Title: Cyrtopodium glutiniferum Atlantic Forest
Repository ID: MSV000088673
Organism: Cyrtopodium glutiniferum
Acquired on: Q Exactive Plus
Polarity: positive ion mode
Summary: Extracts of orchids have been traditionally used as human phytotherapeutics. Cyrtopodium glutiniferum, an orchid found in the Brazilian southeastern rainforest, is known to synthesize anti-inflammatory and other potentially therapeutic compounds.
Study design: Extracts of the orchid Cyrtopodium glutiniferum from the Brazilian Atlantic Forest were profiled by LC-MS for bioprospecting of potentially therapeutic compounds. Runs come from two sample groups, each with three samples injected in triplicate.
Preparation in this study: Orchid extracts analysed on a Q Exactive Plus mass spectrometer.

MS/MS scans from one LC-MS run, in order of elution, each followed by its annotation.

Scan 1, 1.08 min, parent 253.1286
strong (>30%): 61.0294 [C2H5O2+] 73.0292 [C3H5O2+] 85.0292 [C4H5O2+] 91.0397 [C3H7O3+] 97.0291 [C5H5O2+] 145.0500
medium (5-30%): 69.0341 [C4H5O+] 73.0658 [C4H9O+] 87.0445 [C4H7O2+] 107.0497 [C7H7O+] 115.0394 [C5H7O3+] 127.0395 [C6H7O3+] 150.0553 163.0606 [C6H11O5+ (loss of C4H10O2)] 188.0705 235.1076 236.0926
weak (<5%): 92.0431 98.9847 99.0448 145.0765 167.0818 206.0813 235.0719
Annotation: Likely formula C10H20O7 ([M+H]+, ion C10H21O7+).

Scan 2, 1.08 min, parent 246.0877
strong (>30%): 70.0659 [C4H8N+] 112.0875 246.0872 [C12H12N3O3+ (precursor)]
medium (5-30%): 71.0693 72.0816 80.0502 [C5H6N+] 82.0659 [C5H8N+] 84.0451 [C4H6NO+] 84.0815 86.0972 95.0611 [C5H7N2+] 107.0608 [C6H7N2+] 108.0450 [C6H6NO+] 124.0761 126.0556 [C6H8NO2+] 130.0867 147.0920 [C9H11N2+ (loss of C3HNO3)] 174.1031 [C10H12N3+ (loss of C2O3)] 188.0920 200.0798 200.1289 202.0981 [C11H12N3O+ (loss of CO2)] 228.1232
weak (<5%): 97.0292 [C5H5O2+] 112.1127 126.0921 128.0713 175.1072
Annotation: Tentative composition C12H12N3O3+.

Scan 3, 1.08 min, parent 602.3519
strong (>30%): 84.0815 [C5H10N+] 86.0972 [C5H12N+] 129.1028 [C6H13N2O+] 602.3522 [C26H48N7O9+ (precursor)]
medium (5-30%): 72.0816 [C4H10N+] 83.0610 [C4H7N2+] 84.0451 [C4H6NO+] 101.0716 [C4H9N2O+] 185.1653 [C10H21N2O+] 239.1509 240.1346 [C11H18N3O3+] 262.1400 372.1878
weak (<5%): 87.1005 117.1027 [C5H13N2O+] 128.0818 130.1064 139.0872 [C7H11N2O+] 213.1590 222.1254 [C11H16N3O2+] 257.1618 [C11H21N4O3+] 341.2210 373.1725 390.1992 [C15H28N5O7+]
Annotation: Likely formula C26H47N7O9 ([M+H]+, ion C26H48N7O9+). Likely class: Carboxylic acids and derivatives.
Candidates for C26H47N7O9 [M+H]+, with the chance of each: 12% CCC(C)C(N)C(=O)NC(C(=O)NC(CCC(N)=O)C(=O)NC(CCCCN)C(=O)NC(CC(=O)O)C(=O)O)C(C)C (in silico); 88% none of these

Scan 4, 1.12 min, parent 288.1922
strong (>30%): 100.0764 [C5H10NO+] 288.1926 [C13H26N3O4+ (precursor)]
medium (5-30%): 101.0796
weak (<5%): 72.0452 [C3H6NO+] 154.0866 172.0973 [C8H14NO3+]
Annotation: Ion formula C13H26N3O4+; adduct and structure open.

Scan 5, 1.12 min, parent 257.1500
strong (>30%): 114.0555 [C5H8NO2+]
medium (5-30%): 68.0503 [C4H6N+] 70.0660 [C4H8N+] 84.0816 [C5H10N+] 85.0656 [C5H9O+] 112.0512 115.0590 126.0919 [C7H12NO+] 144.1024 [C7H14NO2+] 212.1285 [C11H18NO3+ (loss of CH3NO)] 257.1503 [C12H21N2O4+ (precursor)]
weak (<5%): 86.0972 [C5H12N+] 89.1081 [C4H13N2+] 97.0292 [C5H5O2+]
Annotation: Tentative composition C12H21N2O4+.

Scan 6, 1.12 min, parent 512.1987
strong (>30%): 139.0394 [C7H7O3+] 171.0656 [C8H11O4+]
medium (5-30%): 85.0291 [C4H5O2+] 111.0446 [C6H7O2+] 172.0690
weak (<5%): 127.0395 140.0429 145.0502
Annotation: Likely formula C20H30O14 ([M+NH4]+, ion C20H34NO14+). Likely class: Organooxygen compounds.

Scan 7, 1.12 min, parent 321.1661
strong (>30%): 154.0867 [C8H12NO2+] 172.0973 [C8H14NO3+] 321.1674 [C13H25N2O7+ (precursor)]
medium (5-30%): 72.0816 [C4H10N+] 82.0659 [C5H8N+] 84.0816 [C5H10N+] 85.0291 [C4H5O2+] 110.0606 [C6H8NO+] 126.0919 [C7H12NO+] 155.0902 173.1008 196.0972 [C10H14NO3+] 304.1403 [C13H22NO7+ (loss of NH3)]
weak (<5%): 70.0660 127.0395 142.0322 160.0428 180.1025 258.1351 286.1301 304.1767 305.1519
Annotation: Ion formula C13H25N2O7+; adduct and structure open.

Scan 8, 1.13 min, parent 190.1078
strong (>30%): 144.1023 [C7H14NO2+ (loss of CH2O2)]
medium (5-30%): 69.0343 [C4H5O+] 69.0707 [C5H9+] 70.0660 [C4H8N+] 71.0500 [C4H7O+] 76.0401 [C2H6NO2+] 84.0451 [C4H6NO+] 84.0815 [C5H10N+] 85.0291 [C4H5O2+] 87.0449 [C4H7O2+] 88.0764 [C4H10NO+] 98.0606 [C5H8NO+ (loss of C3H8O3)] 98.0971 [C6H12N+ (loss of C2H4O4)] 102.0557 [C4H8NO2+ (loss of C4H8O2)] 112.0763 [C6H10NO+ (loss of C2H6O3)] 116.0712 [C5H10NO2+ (loss of C3H6O2)] 126.0557 [C6H8NO2+ (loss of C2H8O2)] 126.0918 [C7H12NO+ (loss of CH2O2 + H2O)] 130.0504 [C5H8NO3+ (loss of C3H8O)] 130.0867 [C6H12NO2+ (loss of C2H4O2)] 134.0821 [C5H12NO3+ (loss of C3H4O)] 144.1382 145.1062 149.0237 161.0715 172.0985 [C8H14NO3+ (loss of H2O)] 173.0706 190.1081 [C8H16NO4+ (precursor)]
Annotation: Ion formula C8H16NO4+; adduct and structure open. Likely class: Carboxylic acids and derivatives.

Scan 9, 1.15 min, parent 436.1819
strong (>30%): 107.0498 [C7H7O+] 239.0916 275.1107
medium (5-30%): 70.0658 84.0814 85.0291 [C4H5O2+] 97.0289 [C5H5O2+] 136.0759 149.0605 [C9H9O2+] 161.0608 [C10H9O2+] 165.0553 [C9H9O3+] 180.1015 182.0814 [C9H12NO3+] 203.0705 [C12H11O3+] 221.0815 [C12H13O4+] 240.0956
weak (<5%): 72.0815 100.0766 116.0713 123.0446 130.0867 137.0598 [C8H9O2+] 142.0872 154.0874 [C8H12NO2+] 174.1128 [C8H16NO3+] 191.0709 [C11H11O3+] 352.1514 365.1250 [C18H21O8+ (loss of H9NO3)]
Annotation: Likely formula C18H26O11 ([M+NH4]+, ion C18H30NO11+).

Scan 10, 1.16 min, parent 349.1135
strong (>30%): 69.0343 [C4H5O+] 81.0343 [C5H5O+] 85.0292 [C4H5O2+] 97.0292 [C5H5O2+] 127.0395 [C6H7O3+] 187.0607 [C8H11O5+]
medium (5-30%): 70.0658 72.0815 84.0814 98.0605 99.0447 [C5H7O2+] 102.0554 107.0496 [C7H7O+] 109.0290 [C6H5O2+] 110.0716 145.0502 [C6H9O4+] 169.0977 170.0810 173.0451 [C7H9O5+] 187.1077 188.0638 188.0922 243.1179 313.1403 331.1031 [C14H19O9+ (loss of H2O)] 332.1380 332.1723 349.1158 [C14H21O10+ (precursor)]
Annotation: Ion formula C14H21O10+; adduct and structure open.

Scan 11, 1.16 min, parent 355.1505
strong (>30%): 338.1260 [C16H20NO7+ (loss of NH3)] 355.1508 [C16H23N2O7+ (precursor)]
medium (5-30%): 58.0660 [C3H8N+] 70.0659 [C4H8N+] 84.0816 [C5H10N+] 85.0292 [C4H5O2+] 87.0448 [C4H7O2+] 104.0711 [C4H10NO2+] 105.0375 107.0497 [C7H7O+] 110.0716 136.0758 [C8H10NO+] 164.0709 [C9H10NO2+] 175.0872 [C10H11N2O+] 265.1577 311.1254 [C14H19N2O6+ (loss of C2H4O)] 337.1411 [C16H21N2O6+ (loss of H2O)] 338.1635
weak (<5%): 72.0816 [C4H10N+] 81.0342 [C5H5O+] 86.0609 [C4H8NO+] 86.0971 [C5H12N+] 149.0716 [C8H9N2O+] 150.0920 [C9H12NO+] 158.0818 [C7H12NO3+] 193.0971 223.1083 [C11H15N2O3+] 295.1303 [C14H19N2O5+ (loss of C2H4O2)]
Annotation: Tentative composition C16H23N2O7+.

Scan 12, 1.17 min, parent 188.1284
strong (>30%): 142.1231 [C8H16NO+ (loss of CH2O2)]
medium (5-30%): 70.0660 [C4H8N+] 71.0737 72.0815 [C4H10N+] 84.0452 [C4H6NO+] 96.0814 [C6H10N+ (loss of C3H8O3)] 100.0764 [C5H10NO+ (loss of C4H8O2)] 114.0555 [C5H8NO2+ (loss of C4H10O)] 124.1126 [C8H14N+ (loss of CH2O2 + H2O)] 128.0712 [C6H10NO2+ (loss of C3H8O)] 142.0503 142.0869 [C7H12NO2+ (loss of C2H6O)] 143.1268 170.0452 170.0816 188.1283 [C9H18NO3+ (precursor)]
weak (<5%): 56.0504 72.0452 82.0658 102.0556 124.0763 [C7H10NO+ (loss of C2H8O2)] 130.0868 [C6H12NO2+ (loss of C3H6O)] 146.0816 [C6H12NO3+ (loss of C3H6)]
Annotation: Likely formula C9H17NO3 ([M+H]+, ion C9H18NO3+). Likely class: Carboxylic acids and derivatives.
Candidates for C9H17NO3 [M+H]+, with the chance of each: 15% CC(=O)C(C)NC(C(=O)O)C(C)C (in silico); 5% CCC(=O)CNC(C(=O)O)C(C)C (in silico); 80% none of these

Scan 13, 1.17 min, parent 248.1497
strong (>30%): 230.1394 [C11H20NO4+ (loss of H2O)]
medium (5-30%): 69.0707 [C5H9+] 86.0972 [C5H12N+] 97.0293 [C5H5O2+] 98.0972 [C6H12N+] 231.1427 248.1501 [C11H22NO5+ (precursor)]
weak (<5%): 84.0452 85.0292 [C4H5O2+] 87.0448 [C4H7O2+] 98.0609 [C5H8NO+] 112.0763 127.0395 128.1075
Annotation: Likely formula C11H21NO5 ([M+H]+, ion C11H22NO5+).
Candidates for C11H21NO5 [M+H]+, with the chance of each: 12% OCC1OC(O)(CN2CCCCC2)C(O)C1O; 5% 2-(hydroxymethyl)-6-piperidin-1-yloxane-3,4,5-triol, OCC1OC(N2CCCCC2)C(O)C(O)C1O; 83% none of these

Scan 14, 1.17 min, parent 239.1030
strong (>30%): 107.0498 [C7H7O+] 133.0613 [C4H9N2O3+]
medium (5-30%): 74.0245 [C2H4NO2+] 87.0449 87.0560 [C3H7N2O+] 88.0401 [C3H6NO2+] 108.0530 116.0348 [C4H6NO3+] 124.0399 134.0453 140.0349 194.0818 222.0767 239.1033 [C11H15N2O4+ (precursor)]
Annotation: Level 3: C11H14N2O4 | [M+H]+ | NC(=O)CC(NCc1ccccc1O)C(=O)O or isomer

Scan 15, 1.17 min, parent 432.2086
strong (>30%): 85.0292 [C4H5O2+] 127.0396 [C6H7O3+] 145.0500 [C6H9O4+] 154.0867 [C8H12NO2+] 163.0606 [C6H11O5+] 253.1290 [C10H21O7+]
medium (5-30%): 61.0293 [C2H5O2+] 69.0343 [C4H5O+] 73.0656 [C4H9O+] 91.0397 [C3H7O3+] 97.0291 [C5H5O2+] 99.0450 [C5H7O2+] 109.0290 [C6H5O2+] 164.0644 171.1133 254.1327 262.1764 325.1138
weak (<5%): 73.0291 [C3H5O2+] 81.0343 86.0326 87.0448 146.0533 153.1030 182.0819 [C9H12NO3+]
Annotation: Ion formula C16H34NO12+; adduct and structure open.

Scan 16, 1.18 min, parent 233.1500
strong (>30%): 70.0660 [C4H8N+] 86.0972 [C5H12N+] 116.0712 [C5H10NO2+] 152.1074 [C9H14NO+ (loss of CH7NO3)] 170.1181 [C9H16NO2+ (loss of CH5NO2)] 216.1236 [C10H18NO4+ (loss of NH3)]
medium (5-30%): 60.0454 [C2H6NO+] 68.0502 [C4H6N+] 69.0708 [C5H9+] 74.0245 [C2H4NO2+] 87.1004 88.0765 [C4H10NO+] 93.0707 [C7H9+] 102.0557 [C4H8NO2+] 114.0555 [C5H8NO2+] 124.1128 [C8H14N+] 135.0811 [C9H11O+ (loss of CH10N2O3)] 153.0914 [C9H13O2+ (loss of CH8N2O2)] 174.1132 [C8H16NO3+ (loss of C2H5NO)] 188.0920 [C8H14NO4+ (loss of C2H7N)] 188.1292 [C9H18NO3+ (loss of CH3NO)] 198.1136 [C10H16NO3+ (loss of H2O + NH3)] 215.0820 216.0869 233.1508 [C10H21N2O4+ (precursor)]
weak (<5%): 86.0610 [C4H8NO+] 101.0241 [C4H5O3+] 101.0606 [C5H9O2+]
Annotation: Ion formula C10H21N2O4+; adduct and structure open.

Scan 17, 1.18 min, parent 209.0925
strong (>30%): 150.0554 [C8H8NO2+ (loss of C2H5NO)] 209.0930 [C10H13N2O3+ (precursor)]
medium (5-30%): 72.0816 [C4H10N+] 85.0292 [C4H5O2+] 85.0656 [C5H9O+] 87.0448 [C4H7O2+] 94.0659 [C6H8N+] 96.0451 [C5H6NO+] 114.0919 122.0606 [C7H8NO+ (loss of C3H5NO2)] 123.0923 [C7H11N2+ (loss of C3H2O3)] 124.0399 [C6H6NO2+ (loss of C4H7NO)] 126.0556 [C6H8NO2+ (loss of C4H5NO)] 138.0555 [C7H8NO2+ (loss of C3H5NO)] 140.0821 148.0763 [C9H10NO+ (loss of CH3NO2)] 151.0587 163.0869 [C9H11N2O+ (loss of CH2O2)] 164.0707 [C9H10NO2+ (loss of CH3NO)] 164.1073 166.0484 166.0869 [C9H12NO2+ (loss of HNCO)] 178.0731 191.0821 [C10H11N2O2+ (loss of H2O)] 191.1178 192.0654 192.1021 193.1002
Annotation: Ion formula C10H13N2O3+; adduct and structure open.

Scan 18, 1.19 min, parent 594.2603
strong (>30%): 85.0292 [C4H5O2+] 127.0396 [C6H7O3+] 145.0500 [C6H9O4+] 163.0605 [C6H11O5+]
medium (5-30%): 61.0293 [C2H5O2+] 69.0344 [C4H5O+] 73.0657 [C4H9O+] 87.0450 [C4H7O2+] 91.0398 [C3H7O3+] 97.0291 [C5H5O2+] 109.0291 [C6H5O2+] 180.1021 [C10H14NO2+] 253.1290 [C10H21O7+] 325.1139 [C12H21O10+]
weak (<5%): 73.0291 81.0343 [C5H5O+] 86.0323 99.0445 [C5H7O2+] 136.0757 146.0534 164.0646 182.0815 326.1173
Annotation: Likely formula C22H40O17 ([M+NH4]+, ion C22H44NO17+).

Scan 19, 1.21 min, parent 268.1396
strong (>30%): 89.0605 [C4H9O2+] 136.0622 137.0462
medium (5-30%): 71.0500 [C4H7O+] 85.0292 [C4H5O2+] 97.0291 [C5H5O2+] 127.0394 [C6H7O3+] 145.0501 [C6H9O4+] 163.0606 [C6H11O5+]
weak (<5%): 69.0343 [C4H5O+] 87.0449 90.0637 110.0716
Annotation: Likely formula C10H18O7 ([M+NH4]+, ion C10H22NO7+).
Candidates for C10H18O7 [M+NH4]+, with the chance of each: 5% CC(=O)CCOC1OC(CO)C(O)C(O)C1O (in silico); 4% 3,4-epoxybutyl-alpha-glucopyranoside, OCC1OC(OCCC2CO2)C(O)C(O)C1O; 3% CC(=O)C(C)OC1OC(CO)C(O)C(O)C1O (in silico); 88% none of these

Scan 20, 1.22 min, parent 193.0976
strong (>30%): 86.0608 [C4H8NO+] 98.0608 [C5H8NO+ (loss of C5H5NO)] 108.0451 [C6H6NO+ (loss of C4H7NO)] 193.0976 [C10H13N2O2+ (precursor)]
medium (5-30%): 69.0343 [C4H5O+] 81.0342 [C5H5O+] 109.0290 [C6H5O2+ (loss of C4H8N2)] 110.0607 [C6H8NO+ (loss of C4H5NO)] 126.0556 [C6H8NO2+ (loss of C4H5N)] 148.0762 [C9H10NO+ (loss of CH3NO)] 166.0867 [C9H12NO2+ (loss of HCN)] 168.0774 175.0879 [C10H11N2O+ (loss of H2O)] 176.0710 [C10H10NO2+ (loss of NH3)]
weak (<5%): 70.0658 84.0813 87.0642 120.0811 127.0585 130.0655 [C9H8N+ (loss of CH5NO2)] 135.0446 [C8H7O2+ (loss of C2H6N2)] 138.0557 [C7H8NO2+ (loss of C3H5N)] 152.0714 [C8H10NO2+ (loss of C2H3N)] 175.1063
Annotation: Ion formula C10H13N2O2+; adduct and structure open.

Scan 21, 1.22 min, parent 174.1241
strong (>30%): 174.1242 [C7H16N3O2+ (precursor)]
medium (5-30%): 71.0612 [C3H7N2+] 86.0608 [C4H8NO+ (loss of C3H8N2O)] 87.0447 [C4H7O2+ (loss of C3H9N3)] 104.0712 [C4H10NO2+ (loss of C3H6N2)]
weak (<5%): 70.0659 84.0815 [C5H10N+ (loss of C2H6N2O2)] 88.0481 88.0876 [C3H10N3+ (loss of C4H6O2)] 156.1138
Annotation: Likely formula C7H15N3O2 ([M+H]+, ion C7H16N3O2+).
Candidates for C7H15N3O2 [M+H]+, with the chance of each: 13% 4-[[amino(dimethylamino)methylidene]amino]butanoic acid, CN(C)C(N)=NCCCC(=O)O; 87% none of these

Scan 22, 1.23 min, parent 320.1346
strong (>30%): 70.0660 [C4H8N+] 154.0865 [C8H12NO2+] 302.1245 [C13H20NO7+ (loss of H2O)] 320.1335 [C13H22NO8+ (precursor)]
medium (5-30%): 72.0816 [C4H10N+] 84.0815 [C5H10N+] 87.0447 [C4H7O2+] 98.0606 [C5H8NO+] 100.0760 [C5H10NO+] 107.0497 [C7H7O+] 110.0605 [C6H8NO+] 110.0719 111.0445 [C6H7O2+] 112.0764 [C6H10NO+] 116.0709 [C5H10NO2+] 121.0654 [C8H9O+] 128.0709 [C6H10NO2+] 143.0191 [C2H7O7+] 161.0298 172.0978 [C8H14NO3+] 178.0864 [C10H12NO2+] 224.0914 229.1188 256.1184 [C12H18NO5+ (loss of CH2O2 + H2O)] 274.1294 [C12H20NO6+ (loss of CH2O2)] 284.1133 [C13H18NO6+ (loss of 2 H2O)] 302.1600 303.1302
Annotation: Likely formula C13H21NO8 ([M+H]+, ion C13H22NO8+). Likely class: Carboxylic acids and derivatives.
